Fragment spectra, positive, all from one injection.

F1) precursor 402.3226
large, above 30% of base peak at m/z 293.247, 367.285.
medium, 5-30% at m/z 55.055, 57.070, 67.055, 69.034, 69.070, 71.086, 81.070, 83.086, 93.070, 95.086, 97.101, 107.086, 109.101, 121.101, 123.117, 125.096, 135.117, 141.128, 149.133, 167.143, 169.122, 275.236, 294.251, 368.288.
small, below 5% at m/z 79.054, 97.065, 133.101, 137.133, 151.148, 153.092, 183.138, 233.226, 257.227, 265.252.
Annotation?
Tentative composition C22H44NO5+. Elutes at 325 s.
Fragment ions: 55.055 = C4H7+; 57.070 = C4H9+; 67.055 = C5H7+; 69.034 = C4H5O+; 69.070 = C5H9+; 71.086 = C5H11+; 79.054 = C6H7+; 81.070 = C6H9+; 83.086 = C6H11+; 93.070 = C7H9+; 95.086 = C7H11+; 97.101 = C7H13+; 107.086 = C8H11+; 109.101 = C8H13+; 121.101 = C9H13+; 123.117 = C9H15+; 125.096 = C8H13O+; 133.101 = C10H13+; 135.117 = C10H15+; 141.128 = C9H17O+; 149.133 = C11H17+; 167.143 = C11H19O+; 169.122 = C10H17O2+; 183.138 = C11H19O2+; 265.252 = C18H33O+; 275.236 = C19H31O+; 293.247 = C19H33O2+; 367.285 = C22H39O4+

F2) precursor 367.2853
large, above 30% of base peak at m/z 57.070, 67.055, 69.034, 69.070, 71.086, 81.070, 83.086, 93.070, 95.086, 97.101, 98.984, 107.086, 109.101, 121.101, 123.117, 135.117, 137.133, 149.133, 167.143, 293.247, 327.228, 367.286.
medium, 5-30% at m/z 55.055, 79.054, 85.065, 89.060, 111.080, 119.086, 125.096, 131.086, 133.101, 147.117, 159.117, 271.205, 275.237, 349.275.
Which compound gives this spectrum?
Ion formula C22H39O4+; adduct and structure open. Class: Fatty Acyls. Co-elutes with F1, which gives this ion as a fragment: possibly formed in the source. Elutes at 326 s.
Fragment ions: 55.055 = C4H7+; 57.070 = C4H9+; 67.055 = C5H7+; 69.034 = C4H5O+; 69.070 = C5H9+; 71.086 = C5H11+; 79.054 = C6H7+; 81.070 = C6H9+; 83.086 = C6H11+; 85.065 = C5H9O+; 93.070 = C7H9+; 95.086 = C7H11+; 97.101 = C7H13+; 107.086 = C8H11+; 109.101 = C8H13+; 111.080 = C7H11O+; 119.086 = C9H11+; 121.101 = C9H13+; 123.117 = C9H15+; 125.096 = C8H13O+; 131.086 = C10H11+; 133.101 = C10H13+; 135.117 = C10H15+; 137.133 = C10H17+; 147.117 = C11H15+; 149.133 = C11H17+; 159.117 = C12H15+; 167.143 = C11H19O+; 271.205 = C19H27O+; 275.237 = C19H31O+; 293.247 = C19H33O2+; 349.275 = C22H37O3+; 367.286 = C22H39O4+ (precursor)

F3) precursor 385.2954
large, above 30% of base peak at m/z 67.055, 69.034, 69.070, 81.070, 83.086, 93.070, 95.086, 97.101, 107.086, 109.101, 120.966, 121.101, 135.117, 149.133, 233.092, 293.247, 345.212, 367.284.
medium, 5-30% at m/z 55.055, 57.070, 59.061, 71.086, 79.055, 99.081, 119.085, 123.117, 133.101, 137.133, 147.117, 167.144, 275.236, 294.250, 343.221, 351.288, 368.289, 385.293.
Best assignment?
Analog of MG 18:1; mass difference +27.9949, +CO. Ion C22H41O5+, neutral C22H40O5. The link is tentative. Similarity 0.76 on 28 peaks. Elutes at 326 s.
Fragment ions: 55.055 = C4H7+; 57.070 = C4H9+; 67.055 = C5H7+; 69.070 = C5H9+; 71.086 = C5H11+; 79.055 = C6H7+; 81.070 = C6H9+; 83.086 = C6H11+; 93.070 = C7H9+; 95.086 = C7H11+; 97.101 = C7H13+; 99.081 = C6H11O+; 107.086 = C8H11+; 109.101 = C8H13+; 121.101 = C9H13+; 123.117 = C9H15+; 135.117 = C10H15+; 137.133 = C10H17+; 149.133 = C11H17+; 167.144 = C11H19O+; 275.236 = C19H31O+; 293.247 = C19H33O2+; 367.284 = C22H39O4+; 385.293 = C22H41O5+ (precursor)

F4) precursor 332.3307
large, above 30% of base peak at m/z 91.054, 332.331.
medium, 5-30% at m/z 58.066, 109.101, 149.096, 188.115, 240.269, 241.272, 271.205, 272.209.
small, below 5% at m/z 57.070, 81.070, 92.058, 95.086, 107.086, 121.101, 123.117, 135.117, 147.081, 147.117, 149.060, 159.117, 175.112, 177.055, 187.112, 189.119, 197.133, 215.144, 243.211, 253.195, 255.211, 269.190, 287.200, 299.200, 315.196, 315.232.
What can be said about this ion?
Ion formula C23H42N+; adduct and structure open. Elutes at 326 s.
Fragment ions: 58.066 = C3H8N+; 81.070 = C6H9+; 91.054 = C7H7+; 95.086 = C7H11+; 107.086 = C8H11+; 109.101 = C8H13+; 121.101 = C9H13+; 123.117 = C9H15+; 147.117 = C11H15+; 159.117 = C12H15+; 240.269 = C16H34N+; 332.331 = C23H42N+ (precursor)

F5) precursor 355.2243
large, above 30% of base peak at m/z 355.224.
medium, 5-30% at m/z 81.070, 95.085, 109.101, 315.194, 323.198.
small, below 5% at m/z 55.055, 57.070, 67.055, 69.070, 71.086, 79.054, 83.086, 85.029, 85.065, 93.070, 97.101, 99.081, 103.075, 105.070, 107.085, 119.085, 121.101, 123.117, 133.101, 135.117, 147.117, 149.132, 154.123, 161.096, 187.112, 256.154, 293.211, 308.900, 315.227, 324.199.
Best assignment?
C21H32NaO3+; most likely C21H32O3 as [M+Na]+. No structure assigned. Elutes at 328 s.
Fragment ions: 55.055 = C4H7+; 57.070 = C4H9+; 67.055 = C5H7+; 69.070 = C5H9+; 71.086 = C5H11+; 79.054 = C6H7+; 81.070 = C6H9+; 83.086 = C6H11+; 85.029 = C4H5O2+; 85.065 = C5H9O+; 93.070 = C7H9+; 95.085 = C7H11+; 97.101 = C7H13+; 99.081 = C6H11O+; 103.075 = C5H11O2+; 105.070 = C8H9+; 107.085 = C8H11+; 109.101 = C8H13+; 119.085 = C9H11+; 121.101 = C9H13+; 123.117 = C9H15+; 133.101 = C10H13+; 135.117 = C10H15+; 147.117 = C11H15+; 149.132 = C11H17+; 161.096 = C11H13O+; 187.112 = C13H15O+; 293.211 = C18H29O3+; 323.198 = C20H28NaO2+; 355.224 = C21H32NaO3+ (precursor)

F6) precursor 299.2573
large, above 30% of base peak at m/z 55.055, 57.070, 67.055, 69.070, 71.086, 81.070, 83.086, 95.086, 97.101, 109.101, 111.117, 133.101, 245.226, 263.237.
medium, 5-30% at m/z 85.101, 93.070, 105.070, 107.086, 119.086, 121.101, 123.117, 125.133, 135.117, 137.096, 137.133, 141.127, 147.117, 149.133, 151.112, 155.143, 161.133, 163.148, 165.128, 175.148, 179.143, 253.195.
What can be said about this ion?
Ion formula C18H35O3+; adduct and structure open. Elutes at 330 s.
Fragment ions: 55.055 = C4H7+; 57.070 = C4H9+; 67.055 = C5H7+; 69.070 = C5H9+; 71.086 = C5H11+; 81.070 = C6H9+; 83.086 = C6H11+; 85.101 = C6H13+; 93.070 = C7H9+; 95.086 = C7H11+; 97.101 = C7H13+; 105.070 = C8H9+; 107.086 = C8H11+; 109.101 = C8H13+; 111.117 = C8H15+; 119.086 = C9H11+; 121.101 = C9H13+; 123.117 = C9H15+; 125.133 = C9H17+; 133.101 = C10H13+; 135.117 = C10H15+; 137.096 = C9H13O+; 137.133 = C10H17+; 141.127 = C9H17O+; 147.117 = C11H15+; 149.133 = C11H17+; 151.112 = C10H15O+; 155.143 = C10H19O+; 161.133 = C12H17+; 163.148 = C12H19+; 245.226 = C18H29+; 263.237 = C18H31O+

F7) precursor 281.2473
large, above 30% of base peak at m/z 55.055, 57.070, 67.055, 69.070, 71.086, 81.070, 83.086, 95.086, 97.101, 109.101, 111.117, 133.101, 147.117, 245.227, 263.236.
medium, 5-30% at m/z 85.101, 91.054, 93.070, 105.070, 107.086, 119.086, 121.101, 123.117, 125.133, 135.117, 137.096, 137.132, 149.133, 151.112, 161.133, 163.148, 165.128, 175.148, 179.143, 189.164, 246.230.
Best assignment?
Ion formula C18H33O2+; adduct and structure open. Class: Fatty Acyls. Elutes at 330 s.
Fragment ions: 55.055 = C4H7+; 57.070 = C4H9+; 67.055 = C5H7+; 69.070 = C5H9+; 71.086 = C5H11+; 81.070 = C6H9+; 83.086 = C6H11+; 85.101 = C6H13+; 91.054 = C7H7+; 93.070 = C7H9+; 95.086 = C7H11+; 97.101 = C7H13+; 105.070 = C8H9+; 107.086 = C8H11+; 109.101 = C8H13+; 111.117 = C8H15+; 119.086 = C9H11+; 121.101 = C9H13+; 123.117 = C9H15+; 125.133 = C9H17+; 133.101 = C10H13+; 135.117 = C10H15+; 137.096 = C9H13O+; 137.132 = C10H17+; 147.117 = C11H15+; 149.133 = C11H17+; 151.112 = C10H15O+; 163.148 = C12H19+; 165.128 = C11H17O+; 179.143 = C12H19O+; 245.227 = C18H29+; 263.236 = C18H31O+

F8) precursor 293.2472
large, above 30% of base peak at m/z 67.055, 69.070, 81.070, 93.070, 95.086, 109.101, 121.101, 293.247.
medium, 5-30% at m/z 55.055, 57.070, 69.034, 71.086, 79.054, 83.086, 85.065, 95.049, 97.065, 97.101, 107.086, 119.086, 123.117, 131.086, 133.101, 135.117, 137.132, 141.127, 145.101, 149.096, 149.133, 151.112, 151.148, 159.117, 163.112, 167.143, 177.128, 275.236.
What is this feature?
Ion formula C19H33O2+; adduct and structure open. Class: Fatty Acyls. Elutes at 331 s.
Fragment ions: 55.055 = C4H7+; 57.070 = C4H9+; 67.055 = C5H7+; 69.034 = C4H5O+; 69.070 = C5H9+; 71.086 = C5H11+; 79.054 = C6H7+; 81.070 = C6H9+; 83.086 = C6H11+; 85.065 = C5H9O+; 93.070 = C7H9+; 95.049 = C6H7O+; 95.086 = C7H11+; 97.065 = C6H9O+; 97.101 = C7H13+; 107.086 = C8H11+; 109.101 = C8H13+; 119.086 = C9H11+; 121.101 = C9H13+; 123.117 = C9H15+; 131.086 = C10H11+; 133.101 = C10H13+; 135.117 = C10H15+; 137.132 = C10H17+; 141.127 = C9H17O+; 145.101 = C11H13+; 149.096 = C10H13O+; 149.133 = C11H17+; 151.112 = C10H15O+; 151.148 = C11H19+; 159.117 = C12H15+; 163.112 = C11H15O+; 167.143 = C11H19O+; 177.128 = C12H17O+; 275.236 = C19H31O+; 293.247 = C19H33O2+ (precursor)

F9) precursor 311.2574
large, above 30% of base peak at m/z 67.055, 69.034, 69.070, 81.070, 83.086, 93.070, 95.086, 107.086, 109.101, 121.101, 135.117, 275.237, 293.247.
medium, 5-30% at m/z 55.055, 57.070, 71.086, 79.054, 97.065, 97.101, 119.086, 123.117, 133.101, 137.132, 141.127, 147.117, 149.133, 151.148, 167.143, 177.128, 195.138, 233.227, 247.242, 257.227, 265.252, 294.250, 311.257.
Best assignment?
Ion formula C19H35O3+; adduct and structure open. Elutes at 332 s.
Fragment ions: 55.055 = C4H7+; 57.070 = C4H9+; 67.055 = C5H7+; 69.034 = C4H5O+; 69.070 = C5H9+; 71.086 = C5H11+; 79.054 = C6H7+; 81.070 = C6H9+; 83.086 = C6H11+; 93.070 = C7H9+; 95.086 = C7H11+; 97.065 = C6H9O+; 97.101 = C7H13+; 107.086 = C8H11+; 109.101 = C8H13+; 119.086 = C9H11+; 121.101 = C9H13+; 123.117 = C9H15+; 133.101 = C10H13+; 135.117 = C10H15+; 137.132 = C10H17+; 141.127 = C9H17O+; 147.117 = C11H15+; 149.133 = C11H17+; 151.148 = C11H19+; 167.143 = C11H19O+; 195.138 = C12H19O2+; 233.227 = C17H29+; 247.242 = C18H31+; 257.227 = C19H29+; 265.252 = C18H33O+; 275.237 = C19H31O+; 293.247 = C19H33O2+; 311.257 = C19H35O3+ (precursor)

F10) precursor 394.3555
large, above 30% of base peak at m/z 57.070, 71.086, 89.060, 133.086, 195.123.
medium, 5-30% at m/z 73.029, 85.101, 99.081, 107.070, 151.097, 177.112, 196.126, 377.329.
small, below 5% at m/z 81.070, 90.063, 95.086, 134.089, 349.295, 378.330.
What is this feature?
C21H48NO5+; most likely C21H44O5 as [M+NH4]+. No structure assigned. Class: Organooxygen compounds. Elutes at 332 s.
Ranked candidates for C21H44O5 [M+NH4]+: 2-[2-[2-(2-tridecoxyethoxy)ethoxy]ethoxy]ethanol, CCCCCCCCCCCCCOCCOCCOCCOCCO 0.30; 2-[2-[2-[2-(11-methyldodecoxy)ethoxy]ethoxy]ethoxy]ethanol, CC(C)CCCCCCCCCCOCCOCCOCCOCCO 0.05; none of these 0.65
Fragment ions: 57.070 = C4H9+; 71.086 = C5H11+; 73.029 = C3H5O2+; 85.101 = C6H13+; 99.081 = C6H11O+; 107.070 = C4H11O3+; 151.097 = C6H15O4+; 195.123 = C8H19O5+; 349.295 = C19H41O5+

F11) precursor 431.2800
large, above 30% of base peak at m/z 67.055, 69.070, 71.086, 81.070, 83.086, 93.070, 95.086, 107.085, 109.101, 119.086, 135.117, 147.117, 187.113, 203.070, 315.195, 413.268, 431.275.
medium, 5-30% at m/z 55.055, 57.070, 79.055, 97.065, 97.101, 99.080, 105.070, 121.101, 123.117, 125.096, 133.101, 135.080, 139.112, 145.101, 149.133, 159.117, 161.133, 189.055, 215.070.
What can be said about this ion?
Tentative composition C26H39O5+. Elutes at 334 s.
Fragment ions: 55.055 = C4H7+; 57.070 = C4H9+; 67.055 = C5H7+; 69.070 = C5H9+; 71.086 = C5H11+; 79.055 = C6H7+; 81.070 = C6H9+; 83.086 = C6H11+; 93.070 = C7H9+; 95.086 = C7H11+; 97.065 = C6H9O+; 97.101 = C7H13+; 99.080 = C6H11O+; 105.070 = C8H9+; 107.085 = C8H11+; 109.101 = C8H13+; 119.086 = C9H11+; 121.101 = C9H13+; 123.117 = C9H15+; 125.096 = C8H13O+; 133.101 = C10H13+; 135.080 = C9H11O+; 135.117 = C10H15+; 139.112 = C9H15O+; 145.101 = C11H13+; 147.117 = C11H15+; 149.133 = C11H17+; 159.117 = C12H15+; 161.133 = C12H17+; 187.113 = C13H15O+; 189.055 = C11H9O3+; 203.070 = C12H11O3+; 215.070 = C13H11O3+; 315.195 = C20H27O3+; 413.268 = C26H37O4+; 431.275 = C26H39O5+ (precursor)

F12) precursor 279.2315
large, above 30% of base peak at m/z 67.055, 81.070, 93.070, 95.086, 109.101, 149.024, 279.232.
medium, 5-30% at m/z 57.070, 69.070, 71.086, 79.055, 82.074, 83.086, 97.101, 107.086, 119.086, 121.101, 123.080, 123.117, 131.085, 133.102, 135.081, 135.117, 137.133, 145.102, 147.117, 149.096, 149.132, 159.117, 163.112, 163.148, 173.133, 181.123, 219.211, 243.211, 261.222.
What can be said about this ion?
Ion formula C18H31O2+; adduct and structure open. Elutes at 334 s.
Fragment ions: 57.070 = C4H9+; 67.055 = C5H7+; 69.070 = C5H9+; 71.086 = C5H11+; 79.055 = C6H7+; 81.070 = C6H9+; 83.086 = C6H11+; 93.070 = C7H9+; 95.086 = C7H11+; 97.101 = C7H13+; 107.086 = C8H11+; 109.101 = C8H13+; 119.086 = C9H11+; 121.101 = C9H13+; 123.080 = C8H11O+; 123.117 = C9H15+; 131.085 = C10H11+; 133.102 = C10H13+; 135.081 = C9H11O+; 135.117 = C10H15+; 137.133 = C10H17+; 145.102 = C11H13+; 147.117 = C11H15+; 149.096 = C10H13O+; 149.132 = C11H17+; 163.112 = C11H15O+; 163.148 = C12H19+; 181.123 = C11H17O2+; 219.211 = C16H27+; 243.211 = C18H27+; 261.222 = C18H29O+; 279.232 = C18H31O2+ (precursor)

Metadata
Mass spectrometer: Q Exactive
Sample metadata: run type: medium control; material: bedding
Study: ONR RatStudy
Repository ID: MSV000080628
